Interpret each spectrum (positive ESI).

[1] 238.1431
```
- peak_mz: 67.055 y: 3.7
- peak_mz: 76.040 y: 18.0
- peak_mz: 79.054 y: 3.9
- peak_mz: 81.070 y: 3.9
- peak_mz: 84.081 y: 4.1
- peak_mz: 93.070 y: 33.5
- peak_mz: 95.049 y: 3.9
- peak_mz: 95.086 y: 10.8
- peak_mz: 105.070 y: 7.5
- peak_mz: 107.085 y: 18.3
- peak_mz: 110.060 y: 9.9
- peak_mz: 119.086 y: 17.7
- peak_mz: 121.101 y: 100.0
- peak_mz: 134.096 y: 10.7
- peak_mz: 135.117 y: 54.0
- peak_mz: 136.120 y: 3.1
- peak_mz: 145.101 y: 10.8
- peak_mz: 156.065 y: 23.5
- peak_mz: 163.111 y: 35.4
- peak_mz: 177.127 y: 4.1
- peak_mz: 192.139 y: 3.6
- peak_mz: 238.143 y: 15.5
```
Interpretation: Ion formula C13H20NO3+; adduct and structure open. Likely class: Carboxylic acids and derivatives. (p = 0.99). Retention time: 192 s.
Fragment ions: 76.040 C2H6NO2+ (loss of C11H14O); 84.081 C5H10N+ (loss of C8H10O3); 93.070 C7H9+ (loss of C6H11NO3); 95.086 C7H11+ (loss of C6H9NO3); 105.070 C8H9+ (loss of C5H11NO3); 107.085 C8H11+ (loss of C5H9NO3); 110.060 C6H8NO+ (loss of C7H12O2); 119.086 C9H11+ (loss of C4H9NO3); 121.101 C9H13+ (loss of C4H7NO3); 134.096 C9H12N+ (loss of C4H8O3); 135.117 C10H15+ (loss of C3H5NO3); 145.101 C11H13+ (loss of C2H7NO3); 156.065 C7H10NO3+ (loss of C6H10); 163.111 C11H15O+ (loss of C2H5NO2); 177.127 C12H17O+ (loss of CH3NO2); 238.143 precursor

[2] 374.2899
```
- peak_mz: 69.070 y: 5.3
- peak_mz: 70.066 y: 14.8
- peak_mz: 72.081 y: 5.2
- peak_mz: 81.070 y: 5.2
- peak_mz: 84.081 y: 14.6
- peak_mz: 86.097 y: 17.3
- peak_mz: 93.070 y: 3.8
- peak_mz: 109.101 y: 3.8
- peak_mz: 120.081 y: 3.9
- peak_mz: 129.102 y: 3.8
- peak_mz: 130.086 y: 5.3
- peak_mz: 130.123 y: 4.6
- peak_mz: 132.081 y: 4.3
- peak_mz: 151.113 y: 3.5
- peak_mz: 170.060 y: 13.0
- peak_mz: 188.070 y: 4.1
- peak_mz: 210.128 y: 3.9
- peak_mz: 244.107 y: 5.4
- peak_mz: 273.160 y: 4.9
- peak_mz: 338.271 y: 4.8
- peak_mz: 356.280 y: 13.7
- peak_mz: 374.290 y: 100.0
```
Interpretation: Ion formula probably C20H40NO5+. (p = 0.84). Retention time: 192 s.
Fragment ions: 69.070 C5H9+; 70.066 C4H8N+; 72.081 C4H10N+; 81.070 C6H9+; 84.081 C5H10N+; 86.097 C5H12N+; 93.070 C7H9+; 109.101 C8H13+; 120.081 C8H10N+; 130.086 C6H12NO2+; 130.123 C7H16NO+; 132.081 C9H10N+; 356.280 C20H38NO4+ (loss of H2O); 374.290 precursor
Chance of each structure: CC1CN(C)C(C)C(O)C(C)(O)C(C)OC(=O)C(C)CCCC(C)(O)C1 as [M+H]+ (0.05); PGF1alpha (LMFA03010137), CCCCCC(O)C=CC1C(O)CC(O)C1CCCCCCC(=O)O as [M+NH4]+ (0.04); CC1CC(C)C(=O)OCC(C)(O)C(O)C(C)N(C)CC(C)CC(C)(O)C1 as [M+H]+ (0.03); CCC1OC(=O)C(C)CCCC(O)CC(C)CN(C)C(C)C(O)C1(C)O as [M+H]+ (0.03); not listed (0.85)

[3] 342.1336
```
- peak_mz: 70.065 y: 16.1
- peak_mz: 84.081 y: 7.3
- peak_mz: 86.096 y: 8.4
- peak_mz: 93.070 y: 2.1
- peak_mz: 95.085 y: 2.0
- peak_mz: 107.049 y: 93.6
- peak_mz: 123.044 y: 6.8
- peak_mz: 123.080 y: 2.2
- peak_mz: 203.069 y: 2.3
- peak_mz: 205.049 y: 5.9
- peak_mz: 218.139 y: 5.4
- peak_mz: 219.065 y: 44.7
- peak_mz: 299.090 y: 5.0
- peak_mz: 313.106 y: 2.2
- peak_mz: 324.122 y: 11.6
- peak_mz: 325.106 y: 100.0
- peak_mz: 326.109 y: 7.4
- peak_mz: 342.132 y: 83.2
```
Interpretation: Ion formula C19H20NO5+; adduct and structure open. (p = 0.93). Retention time: 194 s.
Fragment ions: 70.065 C4H8N+; 84.081 C5H10N+; 86.096 C5H12N+; 107.049 C7H7O+; 123.044 C7H7O2+; 205.049 C11H9O4+ (loss of C8H11NO); 219.065 C12H11O4+ (loss of C7H9NO); 299.090 C17H15O5+ (loss of C2H5N); 324.122 C19H18NO4+ (loss of H2O); 325.106 C19H17O5+ (loss of NH3); 342.132 precursor

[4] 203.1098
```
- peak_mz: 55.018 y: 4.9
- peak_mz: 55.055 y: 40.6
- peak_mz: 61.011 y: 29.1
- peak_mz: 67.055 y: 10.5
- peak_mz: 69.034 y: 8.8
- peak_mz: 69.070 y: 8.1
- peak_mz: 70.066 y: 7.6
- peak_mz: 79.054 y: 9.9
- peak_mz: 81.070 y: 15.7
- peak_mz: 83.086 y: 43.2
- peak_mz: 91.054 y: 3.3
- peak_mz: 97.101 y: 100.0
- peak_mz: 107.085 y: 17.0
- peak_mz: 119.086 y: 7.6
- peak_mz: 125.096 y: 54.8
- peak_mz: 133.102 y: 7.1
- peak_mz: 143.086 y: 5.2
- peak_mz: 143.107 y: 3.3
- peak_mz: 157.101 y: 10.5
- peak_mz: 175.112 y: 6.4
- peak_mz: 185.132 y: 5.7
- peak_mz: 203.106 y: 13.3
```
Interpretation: Ion formula C10H19O2S+; adduct and structure open. (p = 0.98). Retention time: 198 s.
Fragment ions: 55.018 C3H3O+ (loss of C7H16OS); 55.055 C4H7+ (loss of C6H12O2S); 61.011 C2H5S+ (loss of C8H14O2); 67.055 C5H7+ (loss of C5H12O2S); 69.034 C4H5O+ (loss of C6H14OS); 69.070 C5H9+ (loss of C5H10O2S); 79.054 C6H7+ (loss of C4H12O2S); 81.070 C6H9+ (loss of C4H10O2S); 83.086 C6H11+ (loss of C4H8O2S); 97.101 C7H13+ (loss of C3H6O2S); 107.085 C8H11+ (loss of C2H8O2S); 119.086 C9H11+ (loss of CH8O2S); 125.096 C8H13O+ (loss of C2H6OS); 133.102 C10H13+ (loss of H6O2S)

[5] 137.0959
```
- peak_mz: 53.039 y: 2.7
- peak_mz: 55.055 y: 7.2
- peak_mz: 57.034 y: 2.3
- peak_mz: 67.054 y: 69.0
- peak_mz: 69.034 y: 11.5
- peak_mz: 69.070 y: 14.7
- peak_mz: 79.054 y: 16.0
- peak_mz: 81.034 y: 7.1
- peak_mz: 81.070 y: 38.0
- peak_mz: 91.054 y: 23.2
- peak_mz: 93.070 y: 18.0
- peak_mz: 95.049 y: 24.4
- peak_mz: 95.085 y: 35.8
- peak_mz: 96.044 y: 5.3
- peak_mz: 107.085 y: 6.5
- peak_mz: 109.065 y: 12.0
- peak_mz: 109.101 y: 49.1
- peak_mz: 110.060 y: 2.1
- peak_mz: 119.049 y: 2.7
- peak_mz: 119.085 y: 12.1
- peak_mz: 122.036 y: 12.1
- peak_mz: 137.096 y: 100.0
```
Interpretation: Level 3: related to the [M+H]+ ion of Myrtenal, CC1(C)C2CC=C(C=O)C1C2, with -CH2 (-14.0157 Da). Formula C9H12O, [M+H]+. Most simply one CH2 fewer (demethylated form or lower homolog), position undetermined. The scaffold is a hypothesis. Retention time: 208 s.
Fragment ions: 53.039 C4H5+ (loss of C5H8O); 55.055 C4H7+ (loss of C5H6O); 57.034 C3H5O+ (loss of C6H8); 67.054 C5H7+ (loss of C4H6O); 69.034 C4H5O+ (loss of C5H8); 69.070 C5H9+ (loss of C4H4O); 79.054 C6H7+ (loss of C3H6O); 81.034 C5H5O+ (loss of C4H8); 81.070 C6H9+ (loss of C3H4O); 91.054 C7H7+ (loss of C2H6O); 93.070 C7H9+ (loss of C2H4O); 95.049 C6H7O+ (loss of C3H6); 95.085 C7H11+ (loss of C2H2O); 107.085 C8H11+ (loss of CH2O); 109.065 C7H9O+ (loss of C2H4); 109.101 C8H13+ (loss of CO); 119.085 C9H11+ (loss of H2O); 137.096 precursor

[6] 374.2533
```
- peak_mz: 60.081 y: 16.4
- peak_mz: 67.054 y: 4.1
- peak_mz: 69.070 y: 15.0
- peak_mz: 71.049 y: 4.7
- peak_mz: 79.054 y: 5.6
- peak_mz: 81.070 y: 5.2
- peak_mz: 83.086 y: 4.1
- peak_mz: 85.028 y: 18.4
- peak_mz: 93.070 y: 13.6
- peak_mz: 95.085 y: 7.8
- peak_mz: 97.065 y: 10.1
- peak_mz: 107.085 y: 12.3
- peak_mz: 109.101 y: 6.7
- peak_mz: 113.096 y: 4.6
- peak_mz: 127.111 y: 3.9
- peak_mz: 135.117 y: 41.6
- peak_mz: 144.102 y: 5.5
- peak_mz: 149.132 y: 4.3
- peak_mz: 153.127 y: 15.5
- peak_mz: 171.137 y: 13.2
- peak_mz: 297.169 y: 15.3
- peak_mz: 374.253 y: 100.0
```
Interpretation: [M+H]+ of CAR 12:1;O2, C19H35NO6 (rule-based lipid annotation). Retention time: 208 s.
Fragment ions: 60.081 C3H10N+; 67.054 C5H7+; 69.070 C5H9+; 71.049 C4H7O+; 79.054 C6H7+; 81.070 C6H9+; 83.086 C6H11+; 85.028 C4H5O2+; 93.070 C7H9+; 95.085 C7H11+; 97.065 C6H9O+; 107.085 C8H11+; 109.101 C8H13+; 113.096 C7H13O+; 127.111 C8H15O+; 135.117 C10H15+; 144.102 C7H14NO2+; 149.132 C11H17+; 153.127 C10H17O+; 171.137 C10H19O2+; 297.169 C16H25O5+ (loss of C3H11NO); 374.253 precursor

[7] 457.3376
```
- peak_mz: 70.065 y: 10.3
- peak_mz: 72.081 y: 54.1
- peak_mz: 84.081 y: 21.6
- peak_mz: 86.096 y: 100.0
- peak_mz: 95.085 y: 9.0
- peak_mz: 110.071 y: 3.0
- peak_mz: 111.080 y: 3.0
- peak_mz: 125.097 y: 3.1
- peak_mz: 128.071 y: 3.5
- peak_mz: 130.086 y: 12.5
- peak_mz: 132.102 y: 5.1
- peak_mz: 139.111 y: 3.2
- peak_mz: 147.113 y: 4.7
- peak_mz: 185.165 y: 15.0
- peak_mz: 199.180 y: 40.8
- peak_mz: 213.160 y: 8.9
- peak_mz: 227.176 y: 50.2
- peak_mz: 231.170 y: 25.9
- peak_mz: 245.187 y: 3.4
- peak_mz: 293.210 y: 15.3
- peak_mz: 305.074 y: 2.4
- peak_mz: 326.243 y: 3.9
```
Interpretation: Ion C23H45N4O5+, likely [M+H]+ of C23H44N4O5; structure open. (p = 0.97). Retention time: 209 s.
Fragment ions: 70.065 C4H8N+; 72.081 C4H10N+; 84.081 C5H10N+; 86.096 C5H12N+; 95.085 C7H11+; 130.086 C6H12NO2+; 132.102 C6H14NO2+; 147.113 C6H15N2O2+; 185.165 C10H21N2O+; 199.180 C11H23N2O+; 213.160 C11H21N2O2+; 227.176 C12H23N2O2+; 231.170 C11H23N2O3+; 293.210 C18H29O3+ (loss of C5H16N4O2)

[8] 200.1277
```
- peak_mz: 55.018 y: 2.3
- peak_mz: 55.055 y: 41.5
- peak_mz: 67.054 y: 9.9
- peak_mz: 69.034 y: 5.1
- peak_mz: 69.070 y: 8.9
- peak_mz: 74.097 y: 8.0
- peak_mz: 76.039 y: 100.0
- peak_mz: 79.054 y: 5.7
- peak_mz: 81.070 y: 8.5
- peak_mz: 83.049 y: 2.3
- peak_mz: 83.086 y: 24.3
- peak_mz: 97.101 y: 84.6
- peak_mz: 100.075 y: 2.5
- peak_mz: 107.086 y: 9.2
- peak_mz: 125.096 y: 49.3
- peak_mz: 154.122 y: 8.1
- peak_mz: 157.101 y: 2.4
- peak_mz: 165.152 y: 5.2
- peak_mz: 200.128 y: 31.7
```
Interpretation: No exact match. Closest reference: 3-hydroxynonanoyl glycine, CCCCCCC(O)CC(=O)NCC(=O)O ([M+H-H2O]+ 214.1438), shifted by -14.0157 (-CH2). Ion formula C10H18NO3+. The link is tentative. Retention time: 212 s.
Fragment ions: 55.018 C3H3O+ (loss of C7H15NO2); 55.055 C4H7+ (loss of C6H11NO3); 67.054 C5H7+ (loss of C5H11NO3); 69.034 C4H5O+ (loss of C6H13NO2); 69.070 C5H9+ (loss of C5H9NO3); 76.039 C2H6NO2+ (loss of C8H12O); 79.054 C6H7+ (loss of C4H11NO3); 81.070 C6H9+ (loss of C4H9NO3); 83.049 C5H7O+ (loss of C5H11NO2); 83.086 C6H11+ (loss of C4H7NO3); 97.101 C7H13+ (loss of C3H5NO3); 107.086 C8H11+ (loss of C2H7NO3); 125.096 C8H13O+ (loss of C2H5NO2); 154.122 C9H16NO+ (loss of CH2O2); 200.128 precursor

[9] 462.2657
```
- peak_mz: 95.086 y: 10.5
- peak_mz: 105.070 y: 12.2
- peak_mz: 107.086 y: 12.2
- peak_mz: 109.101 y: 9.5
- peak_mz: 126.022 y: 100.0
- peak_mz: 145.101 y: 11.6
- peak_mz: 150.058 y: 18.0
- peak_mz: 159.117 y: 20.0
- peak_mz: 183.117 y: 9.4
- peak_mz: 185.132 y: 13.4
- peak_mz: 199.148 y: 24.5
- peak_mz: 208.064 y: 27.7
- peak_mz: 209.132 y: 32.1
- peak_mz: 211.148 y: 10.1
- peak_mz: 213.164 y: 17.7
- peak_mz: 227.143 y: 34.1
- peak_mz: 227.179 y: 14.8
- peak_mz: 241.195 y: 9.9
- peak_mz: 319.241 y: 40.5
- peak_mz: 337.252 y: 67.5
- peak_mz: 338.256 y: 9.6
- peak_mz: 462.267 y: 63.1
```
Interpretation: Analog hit: Taurodeoxycholic acid | CC(CCC(=O)NCCS(=O)(=O)O)C1CCC2C3CCC4CC(O)CCC4(C)C3CC(O)C12C | [M+H-2H2O]+ | delta -2.0157 | -H2. Ion formula C26H40NO4S+. The scaffold is a hypothesis. Retention time: 220 s.
Fragment ions: 105.070 C8H9+; 107.086 C8H11+; 109.101 C8H13+; 126.022 C2H8NO3S+; 145.101 C11H13+; 159.117 C12H15+; 183.117 C14H15+; 185.132 C14H17+; 199.148 C15H19+; 208.064 C7H14NO4S+; 209.132 C16H17+; 211.148 C16H19+; 213.164 C16H21+; 227.143 C16H19O+; 227.179 C17H23+; 241.195 C18H25+; 319.241 C24H31+ (loss of C2H9NO4S); 337.252 C24H33O+ (loss of C2H7NO3S); 462.267 precursor

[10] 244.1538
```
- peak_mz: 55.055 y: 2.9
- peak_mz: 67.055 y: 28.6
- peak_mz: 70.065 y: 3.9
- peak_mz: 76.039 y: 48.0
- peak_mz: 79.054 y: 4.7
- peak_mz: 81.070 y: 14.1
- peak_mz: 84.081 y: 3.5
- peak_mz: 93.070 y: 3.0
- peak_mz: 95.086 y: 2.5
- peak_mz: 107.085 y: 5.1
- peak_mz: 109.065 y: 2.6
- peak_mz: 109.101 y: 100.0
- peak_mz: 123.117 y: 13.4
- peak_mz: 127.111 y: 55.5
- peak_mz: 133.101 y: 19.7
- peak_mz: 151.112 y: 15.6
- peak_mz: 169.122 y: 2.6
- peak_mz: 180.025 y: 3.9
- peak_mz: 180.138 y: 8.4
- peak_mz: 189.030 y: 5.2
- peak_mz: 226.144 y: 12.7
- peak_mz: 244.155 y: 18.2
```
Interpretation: Ion formula C12H22NO4+; adduct and structure open. Likely class: Carboxylic acids and derivatives. (p = 1.00). Retention time: 225 s.
Fragment ions: 67.055 C5H7+ (loss of C7H15NO4); 76.039 C2H6NO2+ (loss of C10H16O2); 79.054 C6H7+ (loss of C6H15NO4); 81.070 C6H9+ (loss of C6H13NO4); 107.085 C8H11+ (loss of C4H11NO4); 109.101 C8H13+ (loss of C4H9NO4); 123.117 C9H15+ (loss of C3H7NO4); 127.111 C8H15O+ (loss of C4H7NO3); 133.101 C10H13+ (loss of C2H9NO4); 151.112 C10H15O+ (loss of C2H7NO3); 180.138 C11H18NO+ (loss of CH2O2 + H2O); 226.144 C12H20NO3+ (loss of H2O); 244.155 precursor

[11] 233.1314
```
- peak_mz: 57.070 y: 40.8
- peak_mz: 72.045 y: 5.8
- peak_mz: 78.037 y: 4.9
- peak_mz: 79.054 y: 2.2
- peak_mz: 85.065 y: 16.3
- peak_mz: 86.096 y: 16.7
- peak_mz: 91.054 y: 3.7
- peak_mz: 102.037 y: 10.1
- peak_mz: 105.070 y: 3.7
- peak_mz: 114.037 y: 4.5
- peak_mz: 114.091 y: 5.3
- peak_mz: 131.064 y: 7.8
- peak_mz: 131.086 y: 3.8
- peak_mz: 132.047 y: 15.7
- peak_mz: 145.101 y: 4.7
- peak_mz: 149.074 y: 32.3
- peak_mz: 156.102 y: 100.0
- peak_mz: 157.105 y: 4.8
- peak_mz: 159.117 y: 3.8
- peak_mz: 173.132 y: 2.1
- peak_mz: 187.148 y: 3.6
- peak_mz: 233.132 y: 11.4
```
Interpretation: Ion C10H21N2O2S+, likely [M+H]+ of C10H20N2O2S; structure open. (p = 0.98). Retention time: 226 s.
Fragment ions: 57.070 C4H9+ (loss of C6H12N2O2S); 72.045 C3H6NO+ (loss of C7H15NOS); 78.037 C2H8NS+ (loss of C8H13NO2); 85.065 C5H9O+ (loss of C5H12N2OS); 86.096 C5H12N+ (loss of C5H9NO2S); 102.037 C4H8NS+ (loss of C6H13NO2); 114.037 C5H8NS+ (loss of C5H13NO2); 114.091 C6H12NO+ (loss of C4H9NOS); 131.064 C5H11N2S+ (loss of C5H10O2); 132.047 C5H10NOS+ (loss of C5H11NO); 149.074 C5H13N2OS+ (loss of C5H8O); 156.102 C8H14NO2+ (loss of C2H7NS); 233.132 precursor
Chance of each structure for C10H20N2O2S [M+H]+: CCC(C)C(=O)NCCC(=O)NCCS (in silico) (0.15); not listed (0.85)

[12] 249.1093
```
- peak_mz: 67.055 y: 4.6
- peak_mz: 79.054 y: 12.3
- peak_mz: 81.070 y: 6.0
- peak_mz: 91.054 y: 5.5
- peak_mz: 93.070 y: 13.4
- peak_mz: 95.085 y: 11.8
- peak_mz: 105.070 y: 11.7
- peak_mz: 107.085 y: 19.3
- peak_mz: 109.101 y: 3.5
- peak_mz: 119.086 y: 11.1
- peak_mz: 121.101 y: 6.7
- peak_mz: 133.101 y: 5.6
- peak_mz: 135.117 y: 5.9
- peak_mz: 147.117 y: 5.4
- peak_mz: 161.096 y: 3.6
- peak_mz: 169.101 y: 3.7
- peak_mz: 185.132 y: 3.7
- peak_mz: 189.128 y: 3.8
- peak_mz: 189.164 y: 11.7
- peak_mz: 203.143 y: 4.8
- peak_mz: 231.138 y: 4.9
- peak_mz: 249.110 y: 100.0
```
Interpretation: Ion C12H18NaO4+, likely [M+Na]+ of C12H18O4; structure open. (p = 0.91). Retention time: 235 s.
Fragment ions: 67.055 C5H7+ (loss of C7H11NaO4); 79.054 C6H7+ (loss of C6H11NaO4); 81.070 C6H9+ (loss of C6H9NaO4); 91.054 C7H7+ (loss of C5H11NaO4); 93.070 C7H9+ (loss of C5H9NaO4); 95.085 C7H11+ (loss of C5H7NaO4); 105.070 C8H9+ (loss of C4H9NaO4); 107.085 C8H11+ (loss of C4H7NaO4); 109.101 C8H13+ (loss of C4H5NaO4); 119.086 C9H11+ (loss of C3H7NaO4); 121.101 C9H13+ (loss of C3H5NaO4); 133.101 C10H13+ (loss of C2H5NaO4); 135.117 C10H15+ (loss of C2H3NaO4); 147.117 C11H15+ (loss of CH3NaO4); 161.096 C11H13O+ (loss of CH5NaO3); 249.110 precursor

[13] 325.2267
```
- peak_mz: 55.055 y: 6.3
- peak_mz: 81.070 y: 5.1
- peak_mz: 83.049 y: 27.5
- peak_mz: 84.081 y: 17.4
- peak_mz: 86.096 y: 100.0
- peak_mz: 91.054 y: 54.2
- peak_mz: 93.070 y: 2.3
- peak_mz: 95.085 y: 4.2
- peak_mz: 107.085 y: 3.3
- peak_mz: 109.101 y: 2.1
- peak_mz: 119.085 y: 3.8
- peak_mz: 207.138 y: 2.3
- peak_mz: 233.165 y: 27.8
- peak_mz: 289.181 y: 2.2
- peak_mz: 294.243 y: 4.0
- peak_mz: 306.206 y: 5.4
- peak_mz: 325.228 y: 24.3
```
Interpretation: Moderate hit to Denatonium, CC[N+](CC)(CC(=O)Nc1c(C)cccc1C)Cc1ccccc1; C21H29N2O as [M]+. The formula is firmer than the structure. Retention time: 242 s.
Fragment ions: 84.081 C5H10N+; 86.096 C5H12N+; 91.054 C7H7+; 233.165 C14H21N2O+ (loss of C7H8); 325.228 precursor

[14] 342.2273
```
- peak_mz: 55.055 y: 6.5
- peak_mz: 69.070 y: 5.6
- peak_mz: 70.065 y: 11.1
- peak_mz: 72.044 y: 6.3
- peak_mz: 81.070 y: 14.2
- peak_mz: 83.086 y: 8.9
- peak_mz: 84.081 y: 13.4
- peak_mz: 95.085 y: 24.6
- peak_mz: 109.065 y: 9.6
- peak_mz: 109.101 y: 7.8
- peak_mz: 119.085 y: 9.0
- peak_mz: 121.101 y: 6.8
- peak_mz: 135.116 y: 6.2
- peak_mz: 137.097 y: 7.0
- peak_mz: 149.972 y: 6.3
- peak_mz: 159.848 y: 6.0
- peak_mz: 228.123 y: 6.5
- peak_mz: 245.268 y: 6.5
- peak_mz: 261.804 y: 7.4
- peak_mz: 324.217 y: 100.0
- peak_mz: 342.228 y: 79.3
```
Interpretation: Ion formula probably C18H32NO5+. Another ion of the same compound would help confirm this. (p = 0.61). Retention time: 245 s.
Fragment ions: 55.055 C4H7+; 69.070 C5H9+; 81.070 C6H9+; 83.086 C6H11+; 95.085 C7H11+; 109.065 C7H9O+; 109.101 C8H13+; 119.085 C9H11+; 121.101 C9H13+; 135.116 C10H15+; 228.123 C11H18NO4+ (loss of C7H14O); 324.217 C18H30NO4+ (loss of H2O); 342.228 precursor

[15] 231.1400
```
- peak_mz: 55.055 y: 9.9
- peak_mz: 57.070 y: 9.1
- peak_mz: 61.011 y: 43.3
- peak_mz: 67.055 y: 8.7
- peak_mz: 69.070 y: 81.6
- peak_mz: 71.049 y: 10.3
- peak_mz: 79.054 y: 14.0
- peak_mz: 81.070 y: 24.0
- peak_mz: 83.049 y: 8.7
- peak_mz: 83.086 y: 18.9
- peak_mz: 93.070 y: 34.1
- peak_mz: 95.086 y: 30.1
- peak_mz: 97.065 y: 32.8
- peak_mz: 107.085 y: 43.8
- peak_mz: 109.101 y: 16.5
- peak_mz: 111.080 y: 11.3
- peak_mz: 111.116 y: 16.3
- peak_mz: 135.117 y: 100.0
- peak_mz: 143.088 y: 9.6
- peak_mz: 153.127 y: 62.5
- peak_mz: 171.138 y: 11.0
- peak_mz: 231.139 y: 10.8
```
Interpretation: Ion formula C12H23O2S+; adduct and structure open. (p = 0.99). Retention time: 248 s.
Fragment ions: 55.055 C4H7+ (loss of C8H16O2S); 57.070 C4H9+ (loss of C8H14O2S); 61.011 C2H5S+ (loss of C10H18O2); 67.055 C5H7+ (loss of C7H16O2S); 69.070 C5H9+ (loss of C7H14O2S); 71.049 C4H7O+ (loss of C8H16OS); 79.054 C6H7+ (loss of C6H16O2S); 81.070 C6H9+ (loss of C6H14O2S); 83.049 C5H7O+ (loss of C7H16OS); 83.086 C6H11+ (loss of C6H12O2S); 93.070 C7H9+ (loss of C5H14O2S); 95.086 C7H11+ (loss of C5H12O2S); 97.065 C6H9O+ (loss of C6H14OS); 107.085 C8H11+ (loss of C4H12O2S); 109.101 C8H13+ (loss of C4H10O2S); 111.080 C7H11O+ (loss of C5H12OS); 111.116 C8H15+ (loss of C4H8O2S); 135.117 C10H15+ (loss of C2H8O2S); 143.088 C8H15S+ (loss of C4H8O2); 153.127 C10H17O+ (loss of C2H6OS); 171.138 C10H19O2+ (loss of C2H4S); 231.139 precursor

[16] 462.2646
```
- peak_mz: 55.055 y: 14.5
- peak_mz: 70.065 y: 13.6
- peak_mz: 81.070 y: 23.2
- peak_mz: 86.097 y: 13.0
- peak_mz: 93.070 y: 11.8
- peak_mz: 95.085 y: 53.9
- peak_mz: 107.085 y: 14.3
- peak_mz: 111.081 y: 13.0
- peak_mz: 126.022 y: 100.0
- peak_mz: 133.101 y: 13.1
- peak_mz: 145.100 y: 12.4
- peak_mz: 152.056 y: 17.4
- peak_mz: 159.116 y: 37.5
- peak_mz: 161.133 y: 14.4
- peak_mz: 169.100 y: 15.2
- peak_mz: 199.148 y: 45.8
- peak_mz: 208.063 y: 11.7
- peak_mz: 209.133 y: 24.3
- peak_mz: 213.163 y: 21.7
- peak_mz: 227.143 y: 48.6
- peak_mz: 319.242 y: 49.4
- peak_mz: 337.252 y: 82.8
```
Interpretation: Ion formula probably C26H40NO4S+. (p = 0.64). Retention time: 250 s.
Fragment ions: 55.055 C4H7+; 70.065 C4H8N+; 81.070 C6H9+; 86.097 C5H12N+; 93.070 C7H9+; 95.085 C7H11+; 107.085 C8H11+; 111.081 C7H11O+; 126.022 C2H8NO3S+; 133.101 C10H13+; 145.100 C11H13+; 159.116 C12H15+; 161.133 C12H17+; 169.100 C13H13+; 199.148 C15H19+; 208.063 C7H14NO4S+; 209.133 C16H17+; 213.163 C16H21+; 227.143 C16H19O+; 319.242 C24H31+ (loss of C2H9NO4S); 337.252 C24H33O+ (loss of C2H7NO3S)

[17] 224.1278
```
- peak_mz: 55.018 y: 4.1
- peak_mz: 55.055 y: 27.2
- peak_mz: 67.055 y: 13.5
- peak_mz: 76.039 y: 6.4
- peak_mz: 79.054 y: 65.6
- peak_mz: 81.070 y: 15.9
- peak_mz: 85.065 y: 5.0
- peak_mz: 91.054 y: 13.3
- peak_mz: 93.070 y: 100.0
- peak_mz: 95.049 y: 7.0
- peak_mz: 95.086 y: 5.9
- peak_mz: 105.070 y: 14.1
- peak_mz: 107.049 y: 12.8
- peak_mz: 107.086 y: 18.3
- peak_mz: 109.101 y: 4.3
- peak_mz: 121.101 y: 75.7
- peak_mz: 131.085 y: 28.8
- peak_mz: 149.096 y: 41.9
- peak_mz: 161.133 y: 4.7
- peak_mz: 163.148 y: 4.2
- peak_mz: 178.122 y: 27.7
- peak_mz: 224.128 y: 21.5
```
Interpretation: Ion formula C12H18NO3+; adduct and structure open. (p = 1.00). Retention time: 251 s.
Fragment ions: 55.018 C3H3O+ (loss of C9H15NO2); 55.055 C4H7+ (loss of C8H11NO3); 67.055 C5H7+ (loss of C7H11NO3); 76.039 C2H6NO2+ (loss of C10H12O); 79.054 C6H7+ (loss of C6H11NO3); 81.070 C6H9+ (loss of C6H9NO3); 85.065 C5H9O+ (loss of C7H9NO2); 91.054 C7H7+ (loss of C5H11NO3); 93.070 C7H9+ (loss of C5H9NO3); 95.049 C6H7O+ (loss of C6H11NO2); 95.086 C7H11+ (loss of C5H7NO3); 105.070 C8H9+ (loss of C4H9NO3); 107.049 C7H7O+ (loss of C5H11NO2); 107.086 C8H11+ (loss of C4H7NO3); 109.101 C8H13+ (loss of C4H5NO3); 121.101 C9H13+ (loss of C3H5NO3); 131.085 C10H11+ (loss of C2H7NO3); 149.096 C10H13O+ (loss of C2H5NO2); 178.122 C11H16NO+ (loss of CH2O2); 224.128 precursor

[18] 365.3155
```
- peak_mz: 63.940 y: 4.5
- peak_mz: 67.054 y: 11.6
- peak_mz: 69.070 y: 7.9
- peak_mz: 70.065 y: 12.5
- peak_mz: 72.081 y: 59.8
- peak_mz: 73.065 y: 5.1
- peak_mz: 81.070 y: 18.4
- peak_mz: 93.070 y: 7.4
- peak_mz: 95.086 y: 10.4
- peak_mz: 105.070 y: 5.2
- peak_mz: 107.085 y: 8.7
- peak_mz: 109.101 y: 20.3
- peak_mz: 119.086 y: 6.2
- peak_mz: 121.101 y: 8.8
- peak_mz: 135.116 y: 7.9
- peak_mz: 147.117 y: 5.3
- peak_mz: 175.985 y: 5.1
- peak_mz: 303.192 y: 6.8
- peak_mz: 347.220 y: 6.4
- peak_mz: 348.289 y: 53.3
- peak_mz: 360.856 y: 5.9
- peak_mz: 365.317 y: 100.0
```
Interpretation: Ion formula C22H41N2O2+; adduct and structure open. (p = 0.99). Retention time: 279 s.
Fragment ions: 67.054 C5H7+; 69.070 C5H9+; 70.065 C4H8N+; 72.081 C4H10N+; 73.065 C4H9O+; 81.070 C6H9+; 93.070 C7H9+; 95.086 C7H11+; 105.070 C8H9+; 107.085 C8H11+; 109.101 C8H13+; 119.086 C9H11+; 121.101 C9H13+; 135.116 C10H15+; 147.117 C11H15+; 348.289 C22H38NO2+ (loss of NH3); 365.317 precursor

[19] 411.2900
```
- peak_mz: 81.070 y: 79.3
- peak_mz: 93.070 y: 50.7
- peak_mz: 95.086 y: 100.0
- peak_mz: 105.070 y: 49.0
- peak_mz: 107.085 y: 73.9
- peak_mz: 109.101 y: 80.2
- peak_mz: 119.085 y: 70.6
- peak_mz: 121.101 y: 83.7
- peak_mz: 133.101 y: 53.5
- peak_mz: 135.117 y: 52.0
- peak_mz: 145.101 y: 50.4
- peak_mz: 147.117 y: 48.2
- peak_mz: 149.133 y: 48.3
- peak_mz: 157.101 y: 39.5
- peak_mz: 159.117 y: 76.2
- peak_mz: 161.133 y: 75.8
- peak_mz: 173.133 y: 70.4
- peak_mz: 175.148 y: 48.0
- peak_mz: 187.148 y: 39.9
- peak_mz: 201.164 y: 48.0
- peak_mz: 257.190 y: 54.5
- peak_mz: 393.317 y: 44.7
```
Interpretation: Ion formula C27H39O3+; adduct and structure open. (p = 1.00). Retention time: 282 s.
Fragment ions: 81.070 C6H9+; 93.070 C7H9+; 95.086 C7H11+; 105.070 C8H9+; 107.085 C8H11+; 109.101 C8H13+; 119.085 C9H11+; 121.101 C9H13+; 133.101 C10H13+; 135.117 C10H15+; 145.101 C11H13+; 147.117 C11H15+; 149.133 C11H17+; 157.101 C12H13+; 159.117 C12H15+; 161.133 C12H17+; 173.133 C13H17+; 175.148 C13H19+; 187.148 C14H19+; 201.164 C15H21+; 257.190 C18H25O+ (loss of C9H14O2)

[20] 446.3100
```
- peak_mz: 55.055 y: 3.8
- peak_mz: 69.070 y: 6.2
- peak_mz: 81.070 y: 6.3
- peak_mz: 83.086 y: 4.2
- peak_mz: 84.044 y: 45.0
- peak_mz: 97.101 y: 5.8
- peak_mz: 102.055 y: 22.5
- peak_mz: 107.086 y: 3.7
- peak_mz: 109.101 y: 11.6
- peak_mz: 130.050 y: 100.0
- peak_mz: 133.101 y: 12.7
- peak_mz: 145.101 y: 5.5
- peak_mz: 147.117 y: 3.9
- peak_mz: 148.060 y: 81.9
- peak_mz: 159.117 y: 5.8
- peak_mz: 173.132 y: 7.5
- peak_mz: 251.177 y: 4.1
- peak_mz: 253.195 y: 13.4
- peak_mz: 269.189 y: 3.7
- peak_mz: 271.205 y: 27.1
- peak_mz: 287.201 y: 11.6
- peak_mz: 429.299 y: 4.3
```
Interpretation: Ion C23H44NO7+, likely [M+H]+ of C23H43NO7; structure open. (p = 0.95). Retention time: 300 s.
Fragment ions: 69.070 C5H9+; 81.070 C6H9+; 83.086 C6H11+; 84.044 C4H6NO+; 97.101 C7H13+; 102.055 C4H8NO2+; 109.101 C8H13+; 130.050 C5H8NO3+; 133.101 C10H13+; 145.101 C11H13+; 148.060 C5H10NO4+; 159.117 C12H15+; 173.132 C13H17+
Chance of each structure for C23H43NO7 [M+H]+: CCCCCCCCC(O)C(O)CCCCCCCC(=O)NC(CCC(=O)O)C(=O)O (in silico) (0.06); O=C(O)CCC(NC(=O)CC(O)CCCCCCCCCCCCCCCO)C(=O)O (in silico) (0.05); CCCCCC(OC(=O)CCC(N)C(=O)O)C(O)CCCCCCCCCCC(=O)O (0.05); not listed (0.84)

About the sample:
Organism or sample type: Mus musculus
Acquired on: Q Exactive
Sample metadata: strain: C57BL/6N; time: necropsy; latitude and longitude as deposited: 42.06 N, 87.67 W; sleep: sleep deprivation; treatment: MV; method: C18 reverse phase, positive mode, Q Exactive; material: stool; extract: methanol-water (1:1)
Dataset: ONR Primary - Stool
Accession: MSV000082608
